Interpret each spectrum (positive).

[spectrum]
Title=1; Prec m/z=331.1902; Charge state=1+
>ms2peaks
#1 81.070	3 [C6H9+]
#2 93.070	3 [C7H9+]
#3 95.085	3 [C7H11+]
#4 97.065	3 [C6H9O+]
#5 105.070	2 [C8H9+]
#6 107.086	3 [C8H11+]
#7 109.101	2 [C8H13+]
#8 121.065	20 [C8H9O+]
#9 121.101	2 [C9H13+]
#10 122.027	5
#11 123.080	3 [C8H11O+]
#12 130.050	4
#13 131.085	3 [C10H11+]
#14 133.101	4 [C10H13+ loss of C10H14O4]
#15 137.096	2 [C9H13O+ loss of C11H14O3]
#16 145.101	3 [C11H13+ loss of C9H14O4]
#17 147.080	6 [C10H11O+ loss of C10H16O3]
#18 149.060	8 [C9H9O2+ loss of C11H18O2]
#19 149.096	3 [C10H13O+ loss of C10H14O3]
#20 155.086	2 [C12H11+ loss of C8H16O4]
#21 159.080	2 [C11H11O+ loss of C9H16O3]
#22 159.117	2 [C12H15+ loss of C8H12O4]
#23 161.096	3 [C11H13O+ loss of C9H14O3]
#24 164.037	3
#25 173.096	8 [C12H13O+ loss of C8H14O3]
#26 187.112	2 [C13H15O+ loss of C7H12O3]
#27 195.101	2 [C11H15O3+ loss of C9H12O]
#28 249.164	2 [C19H21+ loss of CH6O4]
#29 255.137	3
#30 267.174	11 [C19H23O+ loss of CH2O2 + H2O]
#31 271.168	4 [C18H23O2+ loss of C2H4O2]
#32 285.184	3 [C19H25O2+ loss of CH2O2]
#33 287.164	8 [C18H23O3+ loss of C2H4O]
#34 295.169	5 [C20H23O2+ loss of 2 H2O]
#35 313.180	8 [C20H25O3+ loss of H2O]
#36 331.190	100 [C20H27O4+ (precursor)]
C20H27O4+; most likely C20H26O4 as [M+H]+. No structure assigned. Retention time: 4.4 min.
Chance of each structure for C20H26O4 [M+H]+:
  CC12CCC(=O)C=C1CCC1C2=CCC2(C)C1CCC2(O)C(=O)O: 0.16
  CC12CCC(=O)C=C1CCC1C2C(=O)CC2(C)C(C(=O)O)CCC12 (in silico): 0.13
  CC12CC(OC=O)C3C(CCC4=CC(=O)CCC43C)C1CCC2=O: 0.04
  none of these: 0.67

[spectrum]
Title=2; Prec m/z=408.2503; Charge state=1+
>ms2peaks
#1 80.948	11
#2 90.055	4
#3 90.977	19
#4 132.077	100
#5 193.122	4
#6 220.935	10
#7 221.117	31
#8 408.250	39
No confident match or formula. Retention time: 4.6 min.

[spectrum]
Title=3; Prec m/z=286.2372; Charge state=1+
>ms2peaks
#1 67.055	19 [C5H7+]
#2 69.070	12 [C5H9+]
#3 71.049	12 [C4H7O+]
#4 81.070	43 [C6H9+]
#5 83.086	22 [C6H11+]
#6 91.054	4
#7 93.070	10 [C7H9+ loss of C9H23NO3]
#8 95.086	64 [C7H11+ loss of C9H21NO3]
#9 97.065	5 [C6H9O+ loss of C10H23NO2]
#10 97.101	11 [C7H13+ loss of C9H19NO3]
#11 105.070	5 [C8H9+ loss of C8H23NO3]
#12 107.085	5 [C8H11+ loss of C8H21NO3]
#13 109.101	43 [C8H13+ loss of C8H19NO3]
#14 111.081	9 [C7H11O+ loss of C9H21NO2]
#15 119.086	12 [C9H11+ loss of C7H21NO3]
#16 121.101	12 [C9H13+ loss of C7H19NO3]
#17 123.117	11 [C9H15+ loss of C7H17NO3]
#18 133.101	22 [C10H13+ loss of C6H19NO3]
#19 135.117	15 [C10H15+ loss of C6H17NO3]
#20 147.117	10 [C11H15+ loss of C5H17NO3]
#21 149.133	10 [C11H17+ loss of C5H15NO3]
#22 151.112	4
#23 175.148	57 [C13H19+ loss of C3H13NO3]
#24 176.150	3
#25 193.159	38 [C13H21O+ loss of C3H11NO2]
#26 209.191	6
#27 211.169	14 [C13H23O2+ loss of C3H9NO]
#28 215.179	13 [C16H23+ loss of H9NO3]
#29 222.900	10
#30 228.196	86 [C13H26NO2+ loss of C3H6O]
#31 229.200	4
#32 233.190	14 [C16H25O+ loss of 2 H2O + NH3]
#33 240.909	19
#34 251.201	100 [C16H27O2+ loss of H2O + NH3]
#35 252.204	4
#36 268.227	27 [C16H30NO2+ loss of H2O]
The ion is C16H32NO3+. Retention time: 4.5 min.

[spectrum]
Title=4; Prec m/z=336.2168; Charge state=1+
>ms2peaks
#1 80.948	3
#2 85.028	100 [C4H5O2+]
#3 91.054	12 [C7H7+]
#4 105.070	7 [C8H9+]
#5 137.060	8 [C8H9O2+ loss of C11H21NO2]
#6 147.117	13 [C11H15+ loss of C8H15NO4]
#7 175.112	12 [C12H15O+ loss of C7H15NO3]
#8 277.142	35 [C16H21O4+ loss of C3H9N]
#9 336.219	45 [C19H30NO4+ (precursor)]
Ion formula probably C19H30NO4+. Retention time: 4.1 min.

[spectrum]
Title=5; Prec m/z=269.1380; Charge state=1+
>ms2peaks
#1 149.096	18 [C10H13O+ loss of C4H8O4]
#2 191.107	5 [C12H15O2+ loss of C2H6O3]
#3 205.122	3
#4 207.102	4
#5 209.117	100 [C12H17O3+ loss of C2H4O2]
#6 210.121	6
#7 251.128	14 [C14H19O4+ loss of H2O]
The ion is C14H21O5+. Retention time: 4.4 min.

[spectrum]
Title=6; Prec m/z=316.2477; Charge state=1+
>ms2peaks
#1 60.081	7 [C3H10N+]
#2 71.086	6 [C5H11+]
#3 85.029	100 [C4H5O2+]
#4 98.097	7 [C6H12N+]
#5 140.107	5 [C8H14NO+ loss of C9H20O3]
#6 144.102	12 [C7H14NO2+ loss of C10H20O2]
#7 149.060	8 [C9H9O2+ loss of C8H25NO2]
#8 158.118	39 [C8H16NO2+ loss of C9H18O2]
#9 158.155	6 [C9H20NO+ loss of C8H14O3]
#10 204.124	17 [C9H18NO4+ loss of C8H16]
#11 257.175	6 [C14H25O4+ loss of C3H9N]
#12 270.242	12 [C16H32NO2+ loss of CH2O2]
#13 316.248	45 [C17H34NO4+ (precursor)]
Fragments are those of a acylcarnitine. Mass fits CAR 10:0, C17H33NO4, as [M+H]+. Retention time: 4.7 min.

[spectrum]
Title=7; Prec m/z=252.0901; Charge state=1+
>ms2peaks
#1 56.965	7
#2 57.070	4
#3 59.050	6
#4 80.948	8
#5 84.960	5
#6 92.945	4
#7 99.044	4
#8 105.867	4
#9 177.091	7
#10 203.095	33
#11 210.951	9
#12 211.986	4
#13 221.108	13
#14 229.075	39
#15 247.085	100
Not annotated. Retention time: 4.0 min.

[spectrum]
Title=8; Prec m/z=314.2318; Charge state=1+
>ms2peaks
#1 60.081	11 [C3H10N+]
#2 85.029	100 [C4H5O2+]
#3 135.117	5 [C10H15+ loss of C7H17NO4]
#4 153.128	3 [C10H17O+ loss of C7H15NO3]
#5 255.159	8 [C14H23O4+ loss of C3H9N]
#6 314.232	40 [C17H32NO4+ (precursor)]
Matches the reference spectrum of CAR 10:1: C17H32NO4, ion [M]+. (acylcarnitine). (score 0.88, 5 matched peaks). Retention time: 4.4 min.

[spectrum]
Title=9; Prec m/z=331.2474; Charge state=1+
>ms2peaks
#1 67.055	7 [C5H7+]
#2 69.070	5 [C5H9+]
#3 79.054	4
#4 81.070	23 [C6H9+]
#5 93.070	18 [C7H9+]
#6 95.085	30 [C7H11+]
#7 105.034	5 [C7H5O+]
#8 105.070	5 [C8H9+]
#9 107.085	13 [C8H11+]
#10 109.101	15 [C8H13+]
#11 113.096	5 [C7H13O+]
#12 119.086	5 [C9H11+]
#13 121.101	21 [C9H13+]
#14 125.096	5 [C8H13O+]
#15 135.117	26 [C10H15+ loss of C8H20O5]
#16 139.111	4
#17 149.060	100 [C9H9O2+ loss of C9H26O3]
#18 149.133	7 [C11H17+ loss of C7H18O5]
#19 259.206	5 [C18H27O+ loss of H8O4]
#20 277.216	36 [C18H29O2+ loss of 3 H2O]
#21 295.225	6
#22 297.271	3
#23 299.137	5
C18H35O5+; most likely C18H34O5 as [M+H]+. No structure assigned. Retention time: 4.1 min.

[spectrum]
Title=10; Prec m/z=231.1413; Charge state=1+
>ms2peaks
#1 55.055	9 [C4H7+ loss of C8H16O2S]
#2 57.034	9 [C3H5O+ loss of C9H18OS]
#3 57.070	9 [C4H9+ loss of C8H14O2S]
#4 61.011	49 [C2H5S+ loss of C10H18O2]
#5 67.055	9 [C5H7+ loss of C7H16O2S]
#6 69.070	84 [C5H9+ loss of C7H14O2S]
#7 71.050	7 [C4H7O+ loss of C8H16OS]
#8 73.029	6 [C3H5O2+ loss of C9H18S]
#9 79.054	11 [C6H7+ loss of C6H16O2S]
#10 81.070	20 [C6H9+ loss of C6H14O2S]
#11 83.049	3
#12 83.086	21 [C6H11+ loss of C6H12O2S]
#13 93.070	33 [C7H9+ loss of C5H14O2S]
#14 95.086	26 [C7H11+ loss of C5H12O2S]
#15 97.065	37 [C6H9O+ loss of C6H14OS]
#16 107.086	37 [C8H11+ loss of C4H12O2S]
#17 109.101	16 [C8H13+ loss of C4H10O2S]
#18 111.080	14 [C7H11O+ loss of C5H12OS]
#19 111.117	14 [C8H15+ loss of C4H8O2S]
#20 115.076	6 [C6H11O2+ loss of C6H12S]
#21 135.117	100 [C10H15+ loss of C2H8O2S]
#22 136.120	6
#23 143.089	7 [C8H15S+ loss of C4H8O2]
#24 153.127	73 [C10H17O+ loss of C2H6OS]
#25 171.138	14 [C10H19O2+ loss of C2H4S]
#26 231.142	8 [C12H23O2S+ (precursor)]
The ion is C12H23O2S+. Retention time: 4.1 min.

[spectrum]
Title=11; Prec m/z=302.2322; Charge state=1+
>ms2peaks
#1 57.070	8 [C4H9+]
#2 71.086	10 [C5H11+]
#3 84.081	14 [C5H10N+]
#4 84.960	8
#5 90.977	9
#6 102.092	7 [C5H12NO+]
#7 126.091	10 [C7H12NO+ loss of C9H20O3]
#8 130.086	38 [C6H12NO2+ loss of C10H20O2]
#9 144.102	100 [C7H14NO2+ loss of C9H18O2]
#10 190.107	50 [C8H16NO4+ loss of C8H16]
#11 237.907	4
#12 256.227	25 [C15H30NO2+ loss of CH2O2]
#13 256.883	5
#14 284.259	4
#15 302.232	34 [C16H32NO4+ (precursor)]
C16H32NO4+; most likely C16H31NO4 as [M+H]+. No structure assigned. Class: Carboxylic acids and derivatives. Retention time: 4.4 min.

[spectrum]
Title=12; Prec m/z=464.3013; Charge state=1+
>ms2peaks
#1 76.040	19 [C2H6NO2+]
#2 81.070	5 [C6H9+]
#3 95.086	6 [C7H11+]
#4 107.086	4 [C8H11+]
#5 109.101	4
#6 121.101	5 [C9H13+]
#7 126.022	17
#8 135.117	4
#9 145.101	4 [C11H13+]
#10 158.082	5 [C7H12NO3+]
#11 159.117	5 [C12H15+]
#12 183.117	4
#13 197.133	7 [C15H17+]
#14 199.149	14 [C15H19+]
#15 209.132	21 [C16H17+]
#16 215.180	4
#17 225.165	6
#18 227.144	35 [C16H19O+]
#19 235.148	15 [C18H19+]
#20 243.138	14 [C16H19O2+]
#21 253.158	20 [C18H21O+]
#22 271.168	4
#23 293.191	4
#24 307.242	15 [C23H31+ loss of C3H11NO6]
#25 317.227	36 [C24H29+ loss of C2H13NO6]
#26 318.228	5
#27 325.251	4
#28 335.197	4
#29 335.236	100 [C24H31O+ loss of C2H11NO5]
#30 336.238	20
#31 353.248	38 [C24H33O2+ loss of C2H9NO4]
#32 354.250	10
#33 371.258	4 [C24H35O3+ loss of C2H7NO3]
#34 410.268	26 [C26H36NO3+ loss of 3 H2O]
#35 428.280	31 [C26H38NO4+ loss of 2 H2O]
#36 446.292	33
C26H42NO6+; most likely C26H41NO6 as [M+H]+. No structure assigned. Class: Steroids and steroid derivatives. Retention time: 4.2 min.
Chance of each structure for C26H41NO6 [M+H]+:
  7-oxo-glycodeoxycholate, CC(CCC(=O)NCC(=O)O)C1CCC2C3C(=O)CC4CC(O)CCC4(C)C3CC(O)C12C: 0.50
  none of these: 0.50

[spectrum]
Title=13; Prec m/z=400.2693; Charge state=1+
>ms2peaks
#1 60.081	9 [C3H10N+]
#2 60.923	4
#3 71.086	8 [C5H11+]
#4 75.983	4
#5 83.050	4 [C5H7O+]
#6 85.028	62 [C4H5O2+]
#7 85.101	4 [C6H13+]
#8 97.065	4 [C6H9O+]
#9 119.086	8 [C9H11+]
#10 121.101	5 [C9H13+]
#11 135.003	31
#12 137.096	10 [C9H13O+]
#13 140.068	5
#14 144.102	5 [C7H14NO2+]
#15 163.845	4
#16 164.185	4
#17 175.148	9 [C13H19+]
#18 178.792	6
#19 185.133	22 [C14H17+]
#20 203.142	6
#21 221.154	31 [C14H21O2+ loss of C7H17NO4]
#22 340.665	5
#23 400.269	100 [C21H38NO6+ (precursor)]
Level 3: CAR 14:2;O2 | C21H37NO6 | [M+H]+. The places of the oxygens and of any double bond are not determined. Retention time: 4.2 min.

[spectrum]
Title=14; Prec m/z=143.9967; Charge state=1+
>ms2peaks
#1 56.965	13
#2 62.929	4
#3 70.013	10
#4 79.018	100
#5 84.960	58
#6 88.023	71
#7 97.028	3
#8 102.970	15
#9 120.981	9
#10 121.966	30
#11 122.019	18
No confident match or formula. Retention time: 4.2 min.

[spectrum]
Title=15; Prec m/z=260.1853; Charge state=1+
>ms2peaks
#1 57.070	16 [C4H9+]
#2 60.045	6 [C2H6NO+]
#3 67.055	3
#4 71.086	17 [C5H11+ loss of C8H15NO4]
#5 81.070	4
#6 88.039	100 [C3H6NO2+ loss of C10H20O2]
#7 95.085	6 [C7H11+ loss of C6H15NO4]
#8 102.055	18 [C4H8NO2+ loss of C9H18O2]
#9 105.070	4 [C8H9+ loss of C5H17NO4]
#10 121.101	6 [C9H13+ loss of C4H13NO4]
#11 130.050	22 [C5H8NO3+ loss of C8H18O]
#12 148.061	75 [C5H10NO4+ loss of C8H16]
#13 163.148	7 [C12H19+ loss of CH7NO4]
#14 165.091	4 [C10H13O2+ loss of C3H13NO2]
#15 172.943	15
#16 190.953	9
#17 195.957	5
#18 200.831	4
#19 237.908	15
#20 242.139	4
#21 260.186	9 [C13H26NO4+ (precursor)]
The ion is C13H26NO4+. Class: Carboxylic acids and derivatives. Retention time: 4.1 min.

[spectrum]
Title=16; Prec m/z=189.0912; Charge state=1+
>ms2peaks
#1 56.965	1
#2 88.953	4
#3 91.054	1 [C7H7+ loss of C5H6O2]
#4 103.098	1
#5 105.070	1 [C8H9+ loss of C4H4O2]
#6 119.086	19 [C9H11+ loss of C3H2O2]
#7 121.973	1
#8 128.062	1
#9 129.070	3 [C10H9+ loss of C2H4O2]
#10 133.101	1 [C10H13+ loss of C2O2]
#11 140.952	1
#12 143.086	6 [C11H11+ loss of CH2O2]
#13 147.080	20 [C10H11O+ loss of C2H2O]
#14 171.081	1 [C12H11O+ loss of H2O]
#15 189.091	100 [C12H13O2+ (precursor)]
The ion is C12H13O2+. Retention time: 4.6 min.

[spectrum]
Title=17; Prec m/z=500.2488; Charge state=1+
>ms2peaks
#1 126.022	42
#2 133.100	5 [C10H13+]
#3 141.018	17 [C6H5O4+]
#4 145.101	5 [C11H13+]
#5 151.075	100 [C9H11O2+]
#6 152.079	5
#7 163.075	8 [C10H11O2+]
#8 175.076	6 [C11H11O2+]
#9 189.165	5 [C14H21+]
#10 191.107	30 [C12H15O2+]
#11 199.106	4
#12 208.063	7
#13 271.169	9 [C18H23O2+]
#14 289.180	54 [C18H25O3+]
#15 307.191	20 [C18H27O4+ loss of C6H11NO6]
#16 339.270	16
#17 376.767	4
#18 409.029	4
#19 411.292	6
#20 464.283	45
#21 465.287	8
C24H38NO10+; most likely C24H34O10 as [M+NH4]+. No structure assigned. Retention time: 4.3 min.

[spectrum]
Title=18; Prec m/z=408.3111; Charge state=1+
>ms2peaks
#1 80.948	12
#2 90.977	18
#3 95.086	4 [C7H11+]
#4 100.076	20 [C5H10NO+]
#5 107.086	4 [C8H11+]
#6 135.115	3
#7 140.107	3 [C8H14NO+]
#8 145.101	4
#9 147.116	4 [C11H15+]
#10 159.117	7 [C12H15+]
#11 185.133	4 [C14H17+]
#12 199.148	12 [C15H19+]
#13 209.132	18 [C16H17+ loss of C8H25NO4]
#14 211.148	5 [C16H19+ loss of C8H23NO4]
#15 213.164	16 [C16H21+ loss of C8H21NO4]
#16 220.935	4
#17 223.149	6
#18 225.165	5
#19 227.144	19
#20 227.179	12
#21 239.180	4
#22 241.195	5
#23 295.243	4
#24 319.242	33 [C24H31+ loss of H11NO4]
#25 320.248	5
#26 337.252	69 [C24H33O+ loss of H9NO3]
#27 354.279	100 [C24H36NO+ loss of 3 H2O]
#28 354.320	6
#29 355.282	6
#30 372.289	17 [C24H38NO2+ loss of 2 H2O]
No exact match. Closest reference: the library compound, CC(CCC(=O)OCCN)C1CCC2C3C(O)CC4CC(O)CCC4(C)C3CC(O)C12C ([M+H]+ 452.3370), shifted by -44.0262 (-C2H4O). Ion C24H42NO4+, neutral C24H41NO4. The scaffold is a hypothesis. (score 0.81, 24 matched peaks). Retention time: 4.5 min.
